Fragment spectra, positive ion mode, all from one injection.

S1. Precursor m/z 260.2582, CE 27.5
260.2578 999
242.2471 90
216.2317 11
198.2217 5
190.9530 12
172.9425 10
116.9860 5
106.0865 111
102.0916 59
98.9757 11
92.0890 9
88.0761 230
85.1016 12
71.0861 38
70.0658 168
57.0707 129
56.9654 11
The ion is C15H34NO2+.
Peak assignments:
- 57.0707 = C4H9+
- 71.0861 = C5H11+ (loss of C10H23NO2)
- 85.1016 = C6H13+ (loss of C9H21NO2)
- 216.2317 = C13H30NO+ (loss of C2H4O)
- 242.2471 = C15H32NO+ (loss of H2O)
- 260.2578 = C15H34NO2+ precursor

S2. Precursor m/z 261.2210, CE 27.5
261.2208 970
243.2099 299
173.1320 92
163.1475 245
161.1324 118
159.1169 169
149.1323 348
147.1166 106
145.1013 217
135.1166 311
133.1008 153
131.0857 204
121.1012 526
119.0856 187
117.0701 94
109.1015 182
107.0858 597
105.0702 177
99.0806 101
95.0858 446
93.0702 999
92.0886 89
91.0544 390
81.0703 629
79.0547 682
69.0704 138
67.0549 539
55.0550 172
The ion is C18H29O+.
Peak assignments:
- 55.0550 = C4H7+
- 67.0549 = C5H7+ (loss of C13H22O)
- 69.0704 = C5H9+ (loss of C13H20O)
- 79.0547 = C6H7+ (loss of C12H22O)
- 81.0703 = C6H9+ (loss of C12H20O)
- 91.0544 = C7H7+ (loss of C11H22O)
- 93.0702 = C7H9+ (loss of C11H20O)
- 95.0858 = C7H11+ (loss of C11H18O)
- 99.0806 = C6H11O+ (loss of C12H18)
- 105.0702 = C8H9+ (loss of C10H20O)
- 107.0858 = C8H11+ (loss of C10H18O)
- 109.1015 = C8H13+ (loss of C10H16O)
- 117.0701 = C9H9+ (loss of C9H20O)
- 119.0856 = C9H11+ (loss of C9H18O)
- 121.1012 = C9H13+ (loss of C9H16O)
- 131.0857 = C10H11+ (loss of C8H18O)
- 133.1008 = C10H13+ (loss of C8H16O)
- 135.1166 = C10H15+ (loss of C8H14O)
- 145.1013 = C11H13+ (loss of C7H16O)
- 147.1166 = C11H15+ (loss of C7H14O)
- 149.1323 = C11H17+ (loss of C7H12O)
- 159.1169 = C12H15+ (loss of C6H14O)
- 161.1324 = C12H17+ (loss of C6H12O)
- 163.1475 = C12H19+ (loss of C6H10O)
- 173.1320 = C13H17+ (loss of C5H12O)
- 261.2208 = C18H29O+ precursor

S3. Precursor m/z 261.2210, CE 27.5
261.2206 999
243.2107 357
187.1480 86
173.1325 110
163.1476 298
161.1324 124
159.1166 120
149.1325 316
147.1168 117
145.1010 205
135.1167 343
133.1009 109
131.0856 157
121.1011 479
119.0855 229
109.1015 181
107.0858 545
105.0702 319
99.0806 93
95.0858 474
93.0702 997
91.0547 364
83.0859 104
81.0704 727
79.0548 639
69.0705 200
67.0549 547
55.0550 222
The ion is C18H29O+.
Peak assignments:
- 55.0550 = C4H7+
- 67.0549 = C5H7+ (loss of C13H22O)
- 69.0705 = C5H9+ (loss of C13H20O)
- 79.0548 = C6H7+ (loss of C12H22O)
- 81.0704 = C6H9+ (loss of C12H20O)
- 83.0859 = C6H11+ (loss of C12H18O)
- 91.0547 = C7H7+ (loss of C11H22O)
- 93.0702 = C7H9+ (loss of C11H20O)
- 95.0858 = C7H11+ (loss of C11H18O)
- 99.0806 = C6H11O+ (loss of C12H18)
- 105.0702 = C8H9+ (loss of C10H20O)
- 107.0858 = C8H11+ (loss of C10H18O)
- 109.1015 = C8H13+ (loss of C10H16O)
- 119.0855 = C9H11+ (loss of C9H18O)
- 121.1011 = C9H13+ (loss of C9H16O)
- 131.0856 = C10H11+ (loss of C8H18O)
- 133.1009 = C10H13+ (loss of C8H16O)
- 135.1167 = C10H15+ (loss of C8H14O)
- 145.1010 = C11H13+ (loss of C7H16O)
- 147.1168 = C11H15+ (loss of C7H14O)
- 149.1325 = C11H17+ (loss of C7H12O)
- 159.1166 = C12H15+ (loss of C6H14O)
- 161.1324 = C12H17+ (loss of C6H12O)
- 163.1476 = C12H19+ (loss of C6H10O)
- 173.1325 = C13H17+ (loss of C5H12O)
- 187.1480 = C14H19+ (loss of C4H10O)
- 243.2107 = C18H27+ (loss of H2O)
- 261.2206 = C18H29O+ precursor

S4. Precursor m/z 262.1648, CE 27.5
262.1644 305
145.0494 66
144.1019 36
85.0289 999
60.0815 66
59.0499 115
acylcarnitine; CAR 5:0;O; C12H23NO5; [M+H]+. Only the carbons, unsaturation and extra oxygens of the chain are known.
Peak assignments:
- 59.0499 = C3H7O+
- 60.0815 = C3H10N+
- 85.0289 = C4H5O2+ (loss of C8H19NO3)
- 145.0494 = C6H9O4+ (loss of C6H15NO)
- 262.1644 = C12H24NO5+ precursor

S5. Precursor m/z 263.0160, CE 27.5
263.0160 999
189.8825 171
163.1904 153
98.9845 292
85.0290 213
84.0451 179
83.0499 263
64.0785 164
Unassigned.

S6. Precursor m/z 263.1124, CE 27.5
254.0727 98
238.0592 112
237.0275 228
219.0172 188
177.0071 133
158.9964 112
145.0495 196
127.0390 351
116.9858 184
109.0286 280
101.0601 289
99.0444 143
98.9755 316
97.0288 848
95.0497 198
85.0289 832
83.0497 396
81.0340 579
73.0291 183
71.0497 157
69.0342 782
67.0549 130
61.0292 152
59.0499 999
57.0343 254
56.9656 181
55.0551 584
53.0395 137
The ion is C11H19O7+.
Peak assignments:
- 53.0395 = C4H5+
- 55.0551 = C4H7+
- 57.0343 = C3H5O+
- 59.0499 = C3H7O+
- 61.0292 = C2H5O2+
- 67.0549 = C5H7+ (loss of C6H12O7)
- 69.0342 = C4H5O+ (loss of C7H14O6)
- 71.0497 = C4H7O+ (loss of C7H12O6)
- 73.0291 = C3H5O2+ (loss of C8H14O5)
- 81.0340 = C5H5O+ (loss of C6H14O6)
- 83.0497 = C5H7O+ (loss of C6H12O6)
- 85.0289 = C4H5O2+ (loss of C7H14O5)
- 95.0497 = C6H7O+ (loss of C5H12O6)
- 97.0288 = C5H5O2+ (loss of C6H14O5)
- 99.0444 = C5H7O2+ (loss of C6H12O5)
- 101.0601 = C5H9O2+ (loss of C6H10O5)
- 109.0286 = C6H5O2+ (loss of C5H14O5)
- 127.0390 = C6H7O3+ (loss of C5H12O4)
- 145.0495 = C6H9O4+ (loss of C5H10O3)

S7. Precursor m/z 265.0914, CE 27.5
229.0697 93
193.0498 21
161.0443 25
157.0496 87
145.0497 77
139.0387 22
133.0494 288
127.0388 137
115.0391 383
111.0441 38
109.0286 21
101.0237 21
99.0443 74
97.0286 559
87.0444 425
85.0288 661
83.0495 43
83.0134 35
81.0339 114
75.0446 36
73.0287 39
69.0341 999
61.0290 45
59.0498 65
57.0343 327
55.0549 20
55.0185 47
The ion is C10H17O8+.
Peak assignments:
- 55.0185 = C3H3O+
- 57.0343 = C3H5O+
- 59.0498 = C3H7O+
- 61.0290 = C2H5O2+
- 69.0341 = C4H5O+ (loss of C6H12O7)
- 81.0339 = C5H5O+ (loss of C5H12O7)
- 83.0495 = C5H7O+ (loss of C5H10O7)
- 85.0288 = C4H5O2+ (loss of C6H12O6)
- 87.0444 = C4H7O2+ (loss of C6H10O6)
- 97.0286 = C5H5O2+ (loss of C5H12O6)
- 99.0443 = C5H7O2+ (loss of C5H10O6)
- 115.0391 = C5H7O3+ (loss of C5H10O5)
- 127.0388 = C6H7O3+ (loss of C4H10O5)
- 133.0494 = C5H9O4+ (loss of C5H8O4)
- 145.0497 = C6H9O4+ (loss of C4H8O4)
- 157.0496 = C7H9O4+ (loss of C3H8O4)

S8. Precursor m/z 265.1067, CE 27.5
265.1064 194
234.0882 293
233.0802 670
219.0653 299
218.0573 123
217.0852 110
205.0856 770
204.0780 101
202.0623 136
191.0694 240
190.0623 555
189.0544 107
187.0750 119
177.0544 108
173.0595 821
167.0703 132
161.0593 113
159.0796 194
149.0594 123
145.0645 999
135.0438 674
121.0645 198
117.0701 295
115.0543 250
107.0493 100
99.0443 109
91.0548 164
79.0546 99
The ion is C14H17O5+.
Peak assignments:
- 79.0546 = C6H7+ (loss of C8H10O5)
- 91.0548 = C7H7+ (loss of C7H10O5)
- 99.0443 = C5H7O2+ (loss of C9H10O3)
- 107.0493 = C7H7O+ (loss of C7H10O4)
- 115.0543 = C9H7+ (loss of C5H10O5)
- 117.0701 = C9H9+ (loss of C5H8O5)
- 121.0645 = C8H9O+ (loss of C6H8O4)
- 135.0438 = C8H7O2+ (loss of C6H10O3)
- 145.0645 = C10H9O+ (loss of C4H8O4)
- 149.0594 = C9H9O2+ (loss of C5H8O3)
- 159.0796 = C11H11O+ (loss of C3H6O4)
- 161.0593 = C10H9O2+ (loss of C4H8O3)
- 167.0703 = C9H11O3+ (loss of C5H6O2)
- 173.0595 = C11H9O2+ (loss of C3H8O3)
- 177.0544 = C10H9O3+ (loss of C4H8O2)
- 187.0750 = C12H11O2+ (loss of C2H6O3)
- 189.0544 = C11H9O3+ (loss of C3H8O2)
- 190.0623 = C11H10O3+•
- 202.0623 = C12H10O3+•
- 204.0780 = C12H12O3+•
- 205.0856 = C12H13O3+ (loss of C2H4O2)
- 217.0852 = C13H13O3+ (loss of CH4O2)
- 218.0573 = C12H10O4+•
- 219.0653 = C12H11O4+ (loss of C2H6O)
- 233.0802 = C13H13O4+ (loss of CH4O)
- 234.0882 = C13H14O4+•
- 265.1064 = C14H17O5+ precursor

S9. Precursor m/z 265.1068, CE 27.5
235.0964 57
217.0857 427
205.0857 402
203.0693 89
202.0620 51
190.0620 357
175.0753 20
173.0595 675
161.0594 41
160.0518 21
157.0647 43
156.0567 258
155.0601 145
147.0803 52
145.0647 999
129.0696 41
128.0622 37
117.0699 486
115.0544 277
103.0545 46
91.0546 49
The ion is C14H17O5+.
Peak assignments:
- 91.0546 = C7H7+ (loss of C7H10O5)
- 103.0545 = C8H7+ (loss of C6H10O5)
- 115.0544 = C9H7+ (loss of C5H10O5)
- 117.0699 = C9H9+ (loss of C5H8O5)
- 129.0696 = C10H9+ (loss of C4H8O5)
- 145.0647 = C10H9O+ (loss of C4H8O4)
- 147.0803 = C10H11O+ (loss of C4H6O4)
- 156.0567 = C11H8O+•
- 161.0594 = C10H9O2+ (loss of C4H8O3)
- 173.0595 = C11H9O2+ (loss of C3H8O3)
- 190.0620 = C11H10O3+•
- 205.0857 = C12H13O3+ (loss of C2H4O2)
- 217.0857 = C13H13O3+ (loss of CH4O2)
- 235.0964 = C13H15O4+ (loss of CH2O)

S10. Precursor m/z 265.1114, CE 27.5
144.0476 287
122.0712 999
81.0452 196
Thiamine, C12H17N4OS, [M]+, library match (level 2). SMILES Cc1ncc(C[n+]2csc(CCO)c2C)c(=N)[nH]1. Belongs to Organoheterocyclic compounds > Diazines.
Peak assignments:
- 81.0452 = C4H5N2+ (loss of C8H12N2OS)
- 122.0712 = C6H8N3+ (piece *Cc1cnc(C)[nH]c1=N)
- 144.0476 = C6H10NOS+ (loss of C6H7N3)

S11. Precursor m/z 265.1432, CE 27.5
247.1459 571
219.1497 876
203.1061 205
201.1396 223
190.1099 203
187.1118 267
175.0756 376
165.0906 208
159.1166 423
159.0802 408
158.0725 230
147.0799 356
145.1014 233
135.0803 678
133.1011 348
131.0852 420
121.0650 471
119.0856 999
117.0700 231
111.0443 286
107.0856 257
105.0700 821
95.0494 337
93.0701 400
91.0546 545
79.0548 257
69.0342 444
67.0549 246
The ion is C15H21O4+.
Peak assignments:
- 67.0549 = C5H7+ (loss of C10H14O4)
- 69.0342 = C4H5O+ (loss of C11H16O3)
- 79.0548 = C6H7+ (loss of C9H14O4)
- 91.0546 = C7H7+ (loss of C8H14O4)
- 93.0701 = C7H9+ (loss of C8H12O4)
- 95.0494 = C6H7O+ (loss of C9H14O3)
- 105.0700 = C8H9+ (loss of C7H12O4)
- 107.0856 = C8H11+ (loss of C7H10O4)
- 111.0443 = C6H7O2+ (loss of C9H14O2)
- 117.0700 = C9H9+ (loss of C6H12O4)
- 119.0856 = C9H11+ (loss of C6H10O4)
- 121.0650 = C8H9O+ (loss of C7H12O3)
- 131.0852 = C10H11+ (loss of C5H10O4)
- 133.1011 = C10H13+ (loss of C5H8O4)
- 135.0803 = C9H11O+ (loss of C6H10O3)
- 145.1014 = C11H13+ (loss of C4H8O4)
- 147.0799 = C10H11O+ (loss of C5H10O3)
- 158.0725 = C11H10O+•
- 159.0802 = C11H11O+ (loss of C4H10O3)
- 159.1166 = C12H15+ (loss of C3H6O4)
- 165.0906 = C10H13O2+ (loss of C5H8O2)
- 175.0756 = C11H11O2+ (loss of C4H10O2)
- 187.1118 = C13H15O+ (loss of C2H6O3)
- 203.1061 = C13H15O2+ (loss of C2H6O2)

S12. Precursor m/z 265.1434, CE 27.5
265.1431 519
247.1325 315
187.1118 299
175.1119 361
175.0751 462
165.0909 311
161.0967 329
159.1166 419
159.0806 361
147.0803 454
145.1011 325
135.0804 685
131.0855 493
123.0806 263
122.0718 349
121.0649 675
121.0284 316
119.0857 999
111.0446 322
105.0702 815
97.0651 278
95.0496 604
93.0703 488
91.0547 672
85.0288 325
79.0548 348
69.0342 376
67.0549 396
The ion is C15H21O4+.
Peak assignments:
- 67.0549 = C5H7+ (loss of C10H14O4)
- 69.0342 = C4H5O+ (loss of C11H16O3)
- 79.0548 = C6H7+ (loss of C9H14O4)
- 85.0288 = C4H5O2+ (loss of C11H16O2)
- 91.0547 = C7H7+ (loss of C8H14O4)
- 93.0703 = C7H9+ (loss of C8H12O4)
- 95.0496 = C6H7O+ (loss of C9H14O3)
- 97.0651 = C6H9O+ (loss of C9H12O3)
- 105.0702 = C8H9+ (loss of C7H12O4)
- 111.0446 = C6H7O2+ (loss of C9H14O2)
- 119.0857 = C9H11+ (loss of C6H10O4)
- 121.0284 = C7H5O2+ (loss of C8H16O2)
- 121.0649 = C8H9O+ (loss of C7H12O3)
- 122.0718 = C8H10O+•
- 123.0806 = C8H11O+ (loss of C7H10O3)
- 131.0855 = C10H11+ (loss of C5H10O4)
- 135.0804 = C9H11O+ (loss of C6H10O3)
- 145.1011 = C11H13+ (loss of C4H8O4)
- 147.0803 = C10H11O+ (loss of C5H10O3)
- 159.0806 = C11H11O+ (loss of C4H10O3)
- 159.1166 = C12H15+ (loss of C3H6O4)
- 161.0967 = C11H13O+ (loss of C4H8O3)
- 165.0909 = C10H13O2+ (loss of C5H8O2)
- 175.0751 = C11H11O2+ (loss of C4H10O2)
- 175.1119 = C12H15O+ (loss of C3H6O3)
- 187.1118 = C13H15O+ (loss of C2H6O3)
- 247.1325 = C15H19O3+ (loss of H2O)
- 265.1431 = C15H21O4+ precursor

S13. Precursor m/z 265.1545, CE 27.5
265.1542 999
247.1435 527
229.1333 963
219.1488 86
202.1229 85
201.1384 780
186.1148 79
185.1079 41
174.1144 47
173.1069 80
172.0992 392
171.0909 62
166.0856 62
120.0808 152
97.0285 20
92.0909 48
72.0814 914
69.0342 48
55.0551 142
Likely formula C14H20N2O3 ([M+H]+, ion C14H21N2O3+).
Ranked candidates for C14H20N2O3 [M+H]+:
- Valylphenylalanine, CC(C)C(N)C(=O)NC(Cc1ccccc1)C(=O)O, p=0.49
- none of these, p=0.51
Peak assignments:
- 55.0551 = C4H7+
- 69.0342 = C4H5O+ (loss of C10H16N2O2)
- 72.0814 = C4H10N+ (loss of C10H11NO3)
- 120.0808 = C8H10N+ (loss of C6H11NO3)
- 166.0856 = C9H12NO2+ (loss of C5H9NO)
- 171.0909 = C11H11N2+ (loss of C3H10O3)
- 172.0992 = C11H12N2+•
- 173.1069 = C11H13N2+ (loss of C3H8O3)
- 185.1079 = C12H13N2+ (loss of C2H8O3)
- 201.1384 = C13H17N2+ (loss of CH2O2 + H2O)
- 202.1229 = C13H16NO+ (loss of CH5NO2)
- 219.1488 = C13H19N2O+ (loss of CH2O2)
- 229.1333 = C14H17N2O+ (loss of 2 H2O)
- 247.1435 = C14H19N2O2+ (loss of H2O)
- 265.1542 = C14H21N2O3+ precursor

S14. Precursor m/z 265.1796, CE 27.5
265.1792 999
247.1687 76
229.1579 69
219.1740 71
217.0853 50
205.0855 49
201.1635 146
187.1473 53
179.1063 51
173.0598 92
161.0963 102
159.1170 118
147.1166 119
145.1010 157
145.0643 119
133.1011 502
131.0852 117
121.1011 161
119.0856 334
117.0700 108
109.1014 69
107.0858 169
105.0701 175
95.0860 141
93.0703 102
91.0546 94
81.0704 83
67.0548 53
The ion is C16H25O3+.
Peak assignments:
- 67.0548 = C5H7+ (loss of C11H18O3)
- 81.0704 = C6H9+ (loss of C10H16O3)
- 91.0546 = C7H7+ (loss of C9H18O3)
- 93.0703 = C7H9+ (loss of C9H16O3)
- 95.0860 = C7H11+ (loss of C9H14O3)
- 105.0701 = C8H9+ (loss of C8H16O3)
- 107.0858 = C8H11+ (loss of C8H14O3)
- 109.1014 = C8H13+ (loss of C8H12O3)
- 117.0700 = C9H9+ (loss of C7H16O3)
- 119.0856 = C9H11+ (loss of C7H14O3)
- 121.1011 = C9H13+ (loss of C7H12O3)
- 131.0852 = C10H11+ (loss of C6H14O3)
- 133.1011 = C10H13+ (loss of C6H12O3)
- 145.0643 = C10H9O+ (loss of C6H16O2)
- 145.1010 = C11H13+ (loss of C5H12O3)
- 147.1166 = C11H15+ (loss of C5H10O3)
- 159.1170 = C12H15+ (loss of C4H10O3)
- 161.0963 = C11H13O+ (loss of C5H12O2)
- 179.1063 = C11H15O2+ (loss of C5H10O)
- 187.1473 = C14H19+ (loss of C2H6O3)
- 201.1635 = C15H21+ (loss of CH2O2 + H2O)
- 219.1740 = C15H23O+ (loss of CH2O2)
- 229.1579 = C16H21O+ (loss of 2 H2O)
- 247.1687 = C16H23O2+ (loss of H2O)
- 265.1792 = C16H25O3+ precursor

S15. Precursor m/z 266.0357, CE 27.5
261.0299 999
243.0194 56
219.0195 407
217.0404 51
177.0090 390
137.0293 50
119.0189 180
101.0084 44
Unassigned.

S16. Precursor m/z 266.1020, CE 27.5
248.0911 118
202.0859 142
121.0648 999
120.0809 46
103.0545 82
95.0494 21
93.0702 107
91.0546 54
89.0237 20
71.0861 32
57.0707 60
Likely formula C13H15NO5 ([M+H]+, ion C13H16NO5+).
Ranked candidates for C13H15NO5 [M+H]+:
- O=C(O)CCC(=O)C(=O)NCCc1ccc(O)cc1 (in silico), p=0.07
- O=C(CCC(=O)C(=O)O)NCCc1ccc(O)cc1 (in silico), p=0.03
- none of these, p=0.90
Peak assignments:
- 57.0707 = C4H9+
- 91.0546 = C7H7+ (loss of C6H9NO5)
- 93.0702 = C7H9+ (loss of C6H7NO5)
- 103.0545 = C8H7+ (loss of C5H9NO5)
- 120.0809 = C8H10N+ (loss of C5H6O5)
- 121.0648 = C8H9O+ (loss of C5H7NO4)
- 202.0859 = C12H12NO2+ (loss of CH2O2 + H2O)
- 248.0911 = C13H14NO4+ (loss of H2O)

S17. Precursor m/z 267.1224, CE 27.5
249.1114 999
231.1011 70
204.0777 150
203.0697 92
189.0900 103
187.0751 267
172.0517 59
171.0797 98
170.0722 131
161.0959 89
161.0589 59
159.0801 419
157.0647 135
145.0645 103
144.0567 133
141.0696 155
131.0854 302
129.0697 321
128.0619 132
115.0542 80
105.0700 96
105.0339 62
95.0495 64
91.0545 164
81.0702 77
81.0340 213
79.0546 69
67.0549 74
Likely formula C14H18O5 ([M+H]+, ion C14H19O5+).
Peak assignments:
- 67.0549 = C5H7+
- 79.0546 = C6H7+ (loss of C8H12O5)
- 81.0340 = C5H5O+ (loss of C9H14O4)
- 81.0702 = C6H9+ (loss of C8H10O5)
- 91.0545 = C7H7+ (loss of C7H12O5)
- 95.0495 = C6H7O+ (loss of C8H12O4)
- 105.0339 = C7H5O+ (loss of C7H14O4)
- 105.0700 = C8H9+ (loss of C6H10O5)
- 115.0542 = C9H7+ (loss of C5H12O5)
- 128.0619 = C10H8+•
- 129.0697 = C10H9+ (loss of C4H10O5)
- 131.0854 = C10H11+ (loss of C4H8O5)
- 141.0696 = C11H9+ (loss of C3H10O5)
- 144.0567 = C10H8O+•
- 145.0645 = C10H9O+ (loss of C4H10O4)
- 157.0647 = C11H9O+ (loss of C3H10O4)
- 159.0801 = C11H11O+ (loss of C3H8O4)
- 161.0589 = C10H9O2+ (loss of C4H10O3)
- 161.0959 = C11H13O+ (loss of C3H6O4)
- 170.0722 = C12H10O+•
- 171.0797 = C12H11O+ (loss of C2H8O4)
- 187.0751 = C12H11O2+ (loss of C2H8O3)
- 203.0697 = C12H11O3+ (loss of C2H8O2)
- 204.0777 = C12H12O3+•
- 231.1011 = C14H15O3+ (loss of 2 H2O)
- 249.1114 = C14H17O4+ (loss of H2O)

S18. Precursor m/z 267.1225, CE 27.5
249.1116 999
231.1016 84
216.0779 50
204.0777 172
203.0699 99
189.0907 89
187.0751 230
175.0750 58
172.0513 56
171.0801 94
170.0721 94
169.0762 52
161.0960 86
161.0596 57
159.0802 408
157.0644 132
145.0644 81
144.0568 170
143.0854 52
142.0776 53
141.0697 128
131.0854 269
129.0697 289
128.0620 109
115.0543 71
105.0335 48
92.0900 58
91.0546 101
Likely formula C14H18O5 ([M+H]+, ion C14H19O5+).
Peak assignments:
- 91.0546 = C7H7+ (loss of C7H12O5)
- 105.0335 = C7H5O+ (loss of C7H14O4)
- 115.0543 = C9H7+ (loss of C5H12O5)
- 128.0620 = C10H8+•
- 129.0697 = C10H9+ (loss of C4H10O5)
- 131.0854 = C10H11+ (loss of C4H8O5)
- 141.0697 = C11H9+ (loss of C3H10O5)
- 143.0854 = C11H11+ (loss of C3H8O5)
- 144.0568 = C10H8O+•
- 145.0644 = C10H9O+ (loss of C4H10O4)
- 157.0644 = C11H9O+ (loss of C3H10O4)
- 159.0802 = C11H11O+ (loss of C3H8O4)
- 161.0596 = C10H9O2+ (loss of C4H10O3)
- 161.0960 = C11H13O+ (loss of C3H6O4)
- 171.0801 = C12H11O+ (loss of C2H8O4)
- 175.0750 = C11H11O2+ (loss of C3H8O3)
- 187.0751 = C12H11O2+ (loss of C2H8O3)
- 189.0907 = C12H13O2+ (loss of C2H6O3)
- 203.0699 = C12H11O3+ (loss of C2H8O2)
- 204.0777 = C12H12O3+•
- 231.1016 = C14H15O3+ (loss of 2 H2O)
- 249.1116 = C14H17O4+ (loss of H2O)

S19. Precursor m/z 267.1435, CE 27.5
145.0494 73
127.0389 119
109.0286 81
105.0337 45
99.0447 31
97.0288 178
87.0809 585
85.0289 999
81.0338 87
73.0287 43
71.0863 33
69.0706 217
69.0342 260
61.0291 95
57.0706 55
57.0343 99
Likely formula C11H22O7 ([M+H]+, ion C11H23O7+). Class: Fatty Acyls.
Ranked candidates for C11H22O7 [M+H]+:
- 2-(hydroxymethyl)-6-(4-hydroxypentoxy)oxane-3,4,5-triol, CC(O)CCCOC1OC(CO)C(O)C(O)C1O, p=0.15
- CC(CCO)COC1OC(CO)C(O)C(O)C1O (in silico), p=0.03
- none of these, p=0.82
Peak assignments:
- 57.0343 = C3H5O+
- 57.0706 = C4H9+
- 61.0291 = C2H5O2+
- 69.0342 = C4H5O+ (loss of C7H18O6)
- 69.0706 = C5H9+ (loss of C6H14O7)
- 73.0287 = C3H5O2+ (loss of C8H18O5)
- 81.0338 = C5H5O+ (loss of C6H18O6)
- 85.0289 = C4H5O2+ (loss of C7H18O5)
- 87.0809 = C5H11O+ (loss of C6H12O6)
- 97.0288 = C5H5O2+ (loss of C6H18O5)
- 105.0337 = C7H5O+ (loss of C4H18O6)
- 109.0286 = C6H5O2+ (loss of C5H18O5)
- 127.0389 = C6H7O3+ (loss of C5H16O4)
- 145.0494 = C6H9O4+ (loss of C5H14O3)

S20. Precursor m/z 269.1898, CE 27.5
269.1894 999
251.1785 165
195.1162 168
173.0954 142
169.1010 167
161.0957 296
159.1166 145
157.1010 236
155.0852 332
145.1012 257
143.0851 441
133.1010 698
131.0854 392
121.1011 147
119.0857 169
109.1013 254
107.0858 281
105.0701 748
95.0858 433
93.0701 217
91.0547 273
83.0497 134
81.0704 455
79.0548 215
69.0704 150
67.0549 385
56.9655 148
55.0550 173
The ion is C19H25O+.
Ranked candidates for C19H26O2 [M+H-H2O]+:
- CC12C=CC(O)CC1=CCC1C2CCC2(C)C(=O)CCC12, p=0.17
- none of these, p=0.83
Peak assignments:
- 55.0550 = C4H7+
- 67.0549 = C5H7+
- 69.0704 = C5H9+
- 79.0548 = C6H7+ (loss of C13H18O)
- 81.0704 = C6H9+ (loss of C13H16O)
- 83.0497 = C5H7O+ (loss of C14H18)
- 91.0547 = C7H7+ (loss of C12H18O)
- 93.0701 = C7H9+ (loss of C12H16O)
- 95.0858 = C7H11+ (loss of C12H14O)
- 105.0701 = C8H9+ (loss of C11H16O)
- 107.0858 = C8H11+ (loss of C11H14O)
- 109.1013 = C8H13+ (loss of C11H12O)
- 119.0857 = C9H11+ (loss of C10H14O)
- 121.1011 = C9H13+ (loss of C10H12O)
- 131.0854 = C10H11+ (loss of C9H14O)
- 133.1010 = C10H13+ (loss of C9H12O)
- 143.0851 = C11H11+ (loss of C8H14O)
- 145.1012 = C11H13+ (loss of C8H12O)
- 155.0852 = C12H11+ (loss of C7H14O)
- 157.1010 = C12H13+ (loss of C7H12O)
- 159.1166 = C12H15+ (loss of C7H10O)
- 161.0957 = C11H13O+ (loss of C8H12)
- 169.1010 = C13H13+ (loss of C6H12O)
- 173.0954 = C12H13O+ (loss of C7H12)
- 195.1162 = C15H15+ (loss of C4H10O)
- 269.1894 = C19H25O+ precursor

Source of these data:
Organism listed for the study: Crataegus pinnatifida
MS platform: Q Exactive
Dataset: Reference metabolome of Crataegus pinnatifida, several tissues, redundant spectra removed
